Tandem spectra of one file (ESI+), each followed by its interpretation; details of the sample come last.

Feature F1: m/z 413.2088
108.0814, 4014 (C7H10N+); 109.0897, 10000; 115.0537, 754 (C9H7+); 120.0813, 1066 (C8H10N+); 122.0971, 1584 (C8H12N+); 124.1132, 6660 (C8H14N+); 134.0971, 828 (C9H12N+); 144.0826, 1099; 154.0658, 2083 (C11H8N+); 155.0733, 744; 166.0663, 1475 (C12H8N+); 167.0730, 1432; 168.0803, 2499 (C12H10N+); 180.0818, 1686 (C13H10N+); 181.0874, 837; 182.0879, 750; 193.0886, 754; 194.0963, 1838 (C14H12N+); 204.0810, 1472 (C15H10N+); 205.0874, 899 (C12H13O3+); 206.0954, 2112 (C15H12N+); 207.0980, 959; 208.1069, 901; 217.0870, 770 (C13H13O3+); 219.0941, 1066; 220.1059, 950; 221.1068, 1560 (C15H13N2+); 227.0828, 904 (C13H11N2O2+); 235.1195, 868; 238.0878, 747 (C15H12NO2+); 247.1198, 845; 249.1297, 889; 275.1198, 887; 281.1278, 1547 (C17H17N2O2+); 307.1446, 759 (C19H19N2O2+); 363.1703, 986 (C22H23N2O3+)
Result: [M+H]+, C23H28N2O5, COC(=O)C1CC23CCC[N+]4([O-])CCC5(c6ccccc6N(C(=O)OC)C15CC2)C34, Pleiocarpoline [level 2]. (Aspidofractine alkaloids).

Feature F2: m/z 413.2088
108.0824, 159; 109.0897, 1056; 124.1126, 3030 (C8H14N+); 136.1137, 88; 201.0785, 165; 202.0848, 116 (C12H12NO2+); 226.0805, 88; 239.0932, 242; 241.0799, 111 (C10H13N2O5+); 255.1137, 117 (C15H15N2O2+); 265.1096, 302; 266.1160, 110; 267.1224, 163 (C14H19O5+); 281.1277, 190 (C17H17N2O2+); 282.1380, 392; 283.1433, 88; 295.1443, 768 (C18H19N2O2+); 305.1615, 92; 309.1595, 970 (C19H21N2O2+); 310.1676, 627; 311.1241, 101; 323.1755, 310 (C20H23N2O2+); 335.1689, 113; 336.1803, 358 (C18H26NO5+); 337.1910, 1210 (C21H25N2O2+); 353.1643, 596; 363.1707, 1761 (C22H23N2O3+); 364.1771, 493; 367.1658, 219 (C21H23N2O4+); 368.1733, 1075; 381.1809, 5625 (C22H25N2O4+); 382.1855, 315; 395.1971, 7183 (C23H27N2O4+); 396.2035, 3999; 397.2046, 201; 413.2078, 10000 (C23H29N2O5+ precursor)
Result: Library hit: Pleiocarpoline; C23H28N2O5; [M+H]+; COC(=O)C1CC23CCC[N+]4([O-])CCC5(c6ccccc6N(C(=O)OC)C15CC2)C34. Belongs to Alkaloids and derivatives > Aspidofractine alkaloids.

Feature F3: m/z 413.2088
108.0819, 1406 (C7H10N+); 109.0894, 10000; 120.0798, 413 (C8H10N+); 122.0970, 1083 (C8H12N+); 124.1129, 8960 (C8H14N+); 136.1131, 673 (C9H14N+); 188.0711, 482 (C11H10NO2+); 194.0926, 597; 202.0866, 490 (C12H12NO2+); 206.0964, 822 (C15H12N+); 213.0789, 986; 214.0863, 1082 (C13H12NO2+); 226.0842, 457; 227.0822, 608 (C13H11N2O2+); 238.0876, 674 (C15H12NO2+); 240.1008, 457 (C15H14NO2+); 241.0752, 784; 255.1147, 461; 266.1163, 460 (C17H16NO2+); 267.1163, 482 (C21H15+); 277.1370, 757; 280.1198, 540 (C14H18NO5+); 281.1291, 1863 (C17H17N2O2+); 282.1362, 635; 295.1445, 2573 (C18H19N2O2+); 305.1645, 714 (C20H21N2O+); 307.1410, 762; 308.1524, 399; 309.1598, 2693 (C19H21N2O2+); 335.1742, 1143 (C21H23N2O2+); 337.1918, 2219 (C21H25N2O2+); 363.1707, 8877 (C22H23N2O3+); 364.1749, 519; 381.1801, 1847 (C22H25N2O4+); 395.1964, 3689 (C23H27N2O4+); 413.2078, 442 (C23H29N2O5+ precursor)
Result: [M+H]+ of Pleiocarpoline (C23H28N2O5); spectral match. COC(=O)C1CC23CCC[N+]4([O-])CCC5(c6ccccc6N(C(=O)OC)C15CC2)C34. (Aspidofractine alkaloids).

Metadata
Sample metadata: run type: standard; material: pure compound standard: Pleiocarpoline; extract: methanol; method: LC-ESI-QTOF positive mode, C18, MS/MS 30/50/70 eV
Data set: MetaboLights MTBLS142 - GNPS Collected tandem mass spectrometry data on monoterpene indole alkaloids from natural product chemistry research
